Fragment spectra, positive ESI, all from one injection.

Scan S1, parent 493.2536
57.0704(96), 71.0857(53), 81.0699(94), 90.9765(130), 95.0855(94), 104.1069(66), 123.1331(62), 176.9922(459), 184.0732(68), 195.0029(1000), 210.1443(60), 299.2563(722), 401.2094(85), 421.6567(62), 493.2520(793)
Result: Assigned ions: 195.0029 C3H9NaO6P+, 176.9922 C3H7NaO5P+, 95.0855 C7H11+, 57.0704 C4H9+. Lipid LPG 15:0 (C21H43O9P, [M+Na]+); chains and positions are not fixed. Estimated probability 0.91. RT 6.0 min.

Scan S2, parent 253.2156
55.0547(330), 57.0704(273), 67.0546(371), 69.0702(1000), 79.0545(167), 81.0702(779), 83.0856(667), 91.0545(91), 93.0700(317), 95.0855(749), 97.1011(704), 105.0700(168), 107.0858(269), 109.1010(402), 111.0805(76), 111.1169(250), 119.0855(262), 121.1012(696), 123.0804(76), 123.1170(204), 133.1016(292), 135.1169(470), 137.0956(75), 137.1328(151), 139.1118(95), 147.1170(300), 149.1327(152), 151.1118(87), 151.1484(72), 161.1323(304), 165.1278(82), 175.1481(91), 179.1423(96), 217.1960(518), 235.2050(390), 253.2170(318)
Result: Peaks explained: 81.0702 C6H9+, 69.0702 C5H9+. Ion formula C16H29O2+; adduct and structure open. Class: Fatty Acyls. Estimated probability 1.00. RT 4.5 min.

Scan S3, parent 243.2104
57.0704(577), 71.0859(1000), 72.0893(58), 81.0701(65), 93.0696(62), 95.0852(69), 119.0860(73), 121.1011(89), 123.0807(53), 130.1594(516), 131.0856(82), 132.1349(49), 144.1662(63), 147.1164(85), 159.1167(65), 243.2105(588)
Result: Ion formula C18H27+; adduct and structure open. This ion alone may not settle the call. Estimated probability 0.97. RT 5.3 min.

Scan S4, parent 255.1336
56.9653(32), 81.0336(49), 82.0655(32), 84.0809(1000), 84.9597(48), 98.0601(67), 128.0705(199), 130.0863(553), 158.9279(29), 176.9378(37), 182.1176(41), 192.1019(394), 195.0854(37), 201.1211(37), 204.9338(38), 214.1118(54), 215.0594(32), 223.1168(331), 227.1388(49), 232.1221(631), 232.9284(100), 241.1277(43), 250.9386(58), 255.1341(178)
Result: Ion formula C12H19N2O4+; adduct and structure open. Class: Carboxylic acids and derivatives. Estimated probability 0.98. RT 5.4 min.
Structure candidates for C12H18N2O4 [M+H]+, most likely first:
- Furosine, NC(CCCCNCC(=O)c1ccco1)C(=O)O 33%
- Pyridosine, Cc1cc(=O)c(O)cn1CCCCC(N)C(=O)O 15%
- 2-amino-6-[[2-(furan-2-yl)acetyl]amino]hexanoic acid, NC(CCCCNC(=O)Cc1ccco1)C(=O)O 3%
- other 49%

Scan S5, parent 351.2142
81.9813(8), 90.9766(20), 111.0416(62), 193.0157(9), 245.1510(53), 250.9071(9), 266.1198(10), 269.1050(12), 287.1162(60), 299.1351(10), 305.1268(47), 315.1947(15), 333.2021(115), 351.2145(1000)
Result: Fragments: 333.2021 C18H30NaO4+, 245.1510 C14H22NaO2+, 111.0416 C4H8NaO2+. C18H32NaO5+; most likely C18H32O5 as [M+Na]+. No structure assigned. Estimated probability 0.96. RT 4.4 min.

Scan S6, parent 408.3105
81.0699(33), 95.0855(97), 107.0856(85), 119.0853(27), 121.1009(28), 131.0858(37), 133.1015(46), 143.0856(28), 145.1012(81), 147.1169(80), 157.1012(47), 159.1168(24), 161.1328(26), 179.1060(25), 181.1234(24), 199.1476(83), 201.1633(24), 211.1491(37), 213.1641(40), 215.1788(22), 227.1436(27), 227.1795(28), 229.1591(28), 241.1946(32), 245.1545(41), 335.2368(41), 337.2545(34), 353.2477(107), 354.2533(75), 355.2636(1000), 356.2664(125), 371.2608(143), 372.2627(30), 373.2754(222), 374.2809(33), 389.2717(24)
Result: Fragment formulas: 373.2754 C24H37O3+, 355.2636 C24H35O2+, 95.0855 C7H11+. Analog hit: ChenoDeoxyCholic acid | CC(CCC(=O)O)C1CCC2C3C(O)CC4CC(O)CCC4(C)C3CCC12C | [M+NH4]+ | delta -2.0157 | -H2. (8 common, 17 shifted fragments) So [M+NH4]+ of C24H38O4. The scaffold is a hypothesis. RT 4.3 min.

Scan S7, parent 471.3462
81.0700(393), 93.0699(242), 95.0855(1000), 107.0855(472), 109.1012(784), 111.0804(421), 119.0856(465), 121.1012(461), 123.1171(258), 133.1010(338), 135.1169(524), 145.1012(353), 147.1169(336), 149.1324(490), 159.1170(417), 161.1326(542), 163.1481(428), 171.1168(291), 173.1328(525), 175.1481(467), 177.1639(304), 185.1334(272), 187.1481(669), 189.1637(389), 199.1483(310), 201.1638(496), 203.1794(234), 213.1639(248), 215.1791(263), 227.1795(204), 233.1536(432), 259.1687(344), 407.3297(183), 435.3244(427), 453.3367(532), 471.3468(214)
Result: Fragments: 187.1481 C14H19+, 109.1012 C8H13+, 95.0855 C7H11+. Ion formula C30H47O4+; adduct and structure open. Class: Prenol lipids. Estimated probability 1.00. RT 5.1 min.

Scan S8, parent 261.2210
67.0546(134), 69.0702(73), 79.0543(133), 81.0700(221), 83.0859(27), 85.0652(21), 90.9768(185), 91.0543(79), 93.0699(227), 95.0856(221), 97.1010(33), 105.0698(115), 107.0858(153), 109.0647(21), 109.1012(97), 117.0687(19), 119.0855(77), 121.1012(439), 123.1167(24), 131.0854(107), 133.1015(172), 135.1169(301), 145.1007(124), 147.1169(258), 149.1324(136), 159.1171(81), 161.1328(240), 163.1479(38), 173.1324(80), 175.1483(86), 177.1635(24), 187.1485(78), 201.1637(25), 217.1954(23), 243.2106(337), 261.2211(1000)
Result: Fragments: 243.2106 C18H27+, 147.1169 C11H15+, 135.1169 C10H15+, 121.1012 C9H13+. Ion formula C18H29O+; adduct and structure open. Estimated probability 1.00. RT 5.3 min.

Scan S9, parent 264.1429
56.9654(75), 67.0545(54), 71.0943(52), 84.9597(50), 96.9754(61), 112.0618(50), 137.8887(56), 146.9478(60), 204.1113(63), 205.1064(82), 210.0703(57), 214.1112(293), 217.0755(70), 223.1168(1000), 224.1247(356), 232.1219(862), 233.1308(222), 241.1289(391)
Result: Unknown. RT 4.9 min.

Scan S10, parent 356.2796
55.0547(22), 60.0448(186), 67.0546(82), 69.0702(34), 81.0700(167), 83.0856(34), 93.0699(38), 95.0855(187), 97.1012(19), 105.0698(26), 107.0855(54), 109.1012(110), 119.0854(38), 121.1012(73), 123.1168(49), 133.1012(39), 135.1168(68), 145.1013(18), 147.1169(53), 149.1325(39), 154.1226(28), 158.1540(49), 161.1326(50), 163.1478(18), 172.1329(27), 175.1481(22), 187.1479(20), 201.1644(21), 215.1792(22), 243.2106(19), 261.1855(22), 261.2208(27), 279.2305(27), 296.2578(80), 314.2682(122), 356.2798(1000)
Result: Fragment formulas: 95.0855 C7H11+, 81.0700 C6H9+, 60.0448 C2H6NO+. Ion formula C20H38NO4+; adduct and structure open. Estimated probability 1.00. RT 5.3 min.

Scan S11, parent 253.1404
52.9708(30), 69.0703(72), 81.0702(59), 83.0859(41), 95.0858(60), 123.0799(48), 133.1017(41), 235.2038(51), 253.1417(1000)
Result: C12H22NaO4+; most likely C12H22O4 as [M+Na]+. No structure assigned. This ion alone may not settle the call. Estimated probability 0.90. RT 4.4 min.

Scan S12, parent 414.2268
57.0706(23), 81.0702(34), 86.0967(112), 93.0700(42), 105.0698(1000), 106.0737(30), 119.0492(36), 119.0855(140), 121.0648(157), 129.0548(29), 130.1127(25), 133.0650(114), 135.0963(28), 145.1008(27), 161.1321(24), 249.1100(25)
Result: Main product ions: 121.0648 C8H9O+, 105.0698 C8H9+. Level 4: C24H32NO5+. RT 6.1 min.

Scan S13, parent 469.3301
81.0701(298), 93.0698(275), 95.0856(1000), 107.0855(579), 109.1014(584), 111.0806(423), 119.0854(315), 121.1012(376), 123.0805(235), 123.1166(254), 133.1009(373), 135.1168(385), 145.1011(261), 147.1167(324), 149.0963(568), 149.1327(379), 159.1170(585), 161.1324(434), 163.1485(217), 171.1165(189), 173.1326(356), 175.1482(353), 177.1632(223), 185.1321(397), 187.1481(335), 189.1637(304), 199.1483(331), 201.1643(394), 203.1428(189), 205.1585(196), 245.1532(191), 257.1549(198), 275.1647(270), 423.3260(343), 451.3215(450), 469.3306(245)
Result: Main product ions: 159.1170 C12H15+, 95.0856 C7H11+. Ion formula C30H45O4+; adduct and structure open. Class: Prenol lipids. Estimated probability 1.00. RT 5.3 min.

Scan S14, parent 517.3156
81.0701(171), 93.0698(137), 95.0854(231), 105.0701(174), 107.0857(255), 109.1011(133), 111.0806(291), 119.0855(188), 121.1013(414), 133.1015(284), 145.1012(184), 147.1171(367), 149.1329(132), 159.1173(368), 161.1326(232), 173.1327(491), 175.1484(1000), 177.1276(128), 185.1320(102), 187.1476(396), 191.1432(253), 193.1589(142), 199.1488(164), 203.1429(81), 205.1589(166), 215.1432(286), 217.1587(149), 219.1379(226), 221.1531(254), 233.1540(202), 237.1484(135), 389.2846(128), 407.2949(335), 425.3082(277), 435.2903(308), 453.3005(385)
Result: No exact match. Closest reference: ilexgeninA, CC1CCC2(C(=O)O)CCC3(C)C(=CCC4C5(C)CCC(O)C(C)(C(=O)O)C5CCC43C)C2C1(C)O ([M+H]+ 503.3367), shifted by +13.9793 (+O -H2). (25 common, 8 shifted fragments) That gives C30H44O7 ([M+H]+). Most simply CH2 oxidized to a carbonyl, position undetermined. The formula is firmer than the structure. RT 5.0 min.

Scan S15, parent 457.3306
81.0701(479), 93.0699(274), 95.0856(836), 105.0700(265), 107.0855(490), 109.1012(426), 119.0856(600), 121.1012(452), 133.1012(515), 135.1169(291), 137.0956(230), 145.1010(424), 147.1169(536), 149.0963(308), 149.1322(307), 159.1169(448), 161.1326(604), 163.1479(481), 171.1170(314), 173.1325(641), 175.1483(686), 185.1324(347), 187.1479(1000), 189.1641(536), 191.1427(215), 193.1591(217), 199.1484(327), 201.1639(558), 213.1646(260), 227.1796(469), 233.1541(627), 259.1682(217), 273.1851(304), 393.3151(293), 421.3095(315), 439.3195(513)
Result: Peaks explained: 233.1541 C15H21O2+, 187.1479 C14H19+, 175.1483 C13H19+, 173.1325 C13H17+, 161.1326 C12H17+, 95.0856 C7H11+. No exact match. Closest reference: Platanic acid, CC(=O)C1CCC2(C(=O)O)CCC3(C)C(CCC4C5(C)CCC(O)C(C)(C)C5CCC43C)C12 ([M+H]+ 459.3469), shifted by -2.0157 (-H2). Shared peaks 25, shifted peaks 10. That gives C29H44O4 ([M+H]+). Probably two fewer hydrogens (one more ring or double bond); the site is not known. The scaffold is a hypothesis. RT 4.9 min.

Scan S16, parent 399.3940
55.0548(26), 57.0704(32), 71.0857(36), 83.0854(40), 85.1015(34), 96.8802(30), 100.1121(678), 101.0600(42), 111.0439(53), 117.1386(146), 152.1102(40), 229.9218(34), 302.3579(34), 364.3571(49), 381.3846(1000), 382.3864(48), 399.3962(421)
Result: Peaks explained: 381.3846 C24H49N2O+, 100.1121 C6H14N+. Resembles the [M+H]+ spectrum of 3-hydroxyoctadecanoyl amylamine (CCCCCCCCCCCCCCCC(O)CC(=O)NCCCCC, m/z 370.3680); the precursor differs by +CH3N. 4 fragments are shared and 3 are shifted. Ion C24H51N2O2+, neutral C24H50N2O2. Treat the relationship as a lead only. RT 5.4 min.

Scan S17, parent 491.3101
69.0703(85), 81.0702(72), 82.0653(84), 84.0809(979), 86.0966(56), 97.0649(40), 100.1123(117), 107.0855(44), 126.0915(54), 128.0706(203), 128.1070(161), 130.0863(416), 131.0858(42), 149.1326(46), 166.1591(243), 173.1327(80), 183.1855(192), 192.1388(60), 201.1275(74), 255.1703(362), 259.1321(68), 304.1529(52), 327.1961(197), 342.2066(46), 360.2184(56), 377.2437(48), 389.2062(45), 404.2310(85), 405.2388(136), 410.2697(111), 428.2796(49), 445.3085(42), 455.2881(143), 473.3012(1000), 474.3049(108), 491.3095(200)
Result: Peaks explained: 473.3012 C27H41N2O5+, 130.0863 C6H12NO2+, 84.0809 C5H10N+. Ion formula probably C27H43N2O6+. Estimated probability 0.77. RT 4.6 min.

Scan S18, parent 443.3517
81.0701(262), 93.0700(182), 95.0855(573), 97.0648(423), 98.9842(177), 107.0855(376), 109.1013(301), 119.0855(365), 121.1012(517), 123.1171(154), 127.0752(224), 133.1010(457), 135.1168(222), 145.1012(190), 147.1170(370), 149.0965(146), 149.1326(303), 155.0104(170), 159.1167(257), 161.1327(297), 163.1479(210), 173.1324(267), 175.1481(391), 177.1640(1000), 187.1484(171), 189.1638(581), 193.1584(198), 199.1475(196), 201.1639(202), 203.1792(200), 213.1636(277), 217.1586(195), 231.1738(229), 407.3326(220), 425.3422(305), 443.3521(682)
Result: Assigned ions: 189.1638 C14H21+, 177.1640 C13H21+, 121.1012 C9H13+, 95.0855 C7H11+. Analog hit: Soyaspongenol C | CC1(C)C=CC2(C)CCC3(C)C(=CCC4C5(C)CCC(O)C(C)(CO)C5CCC43C)C2C1 | [M+H]+ | delta +1.9793 | +O -CH2. 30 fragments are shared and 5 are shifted. So [M+H]+ of C29H46O3. Treat the relationship as a lead only. RT 6.0 min.
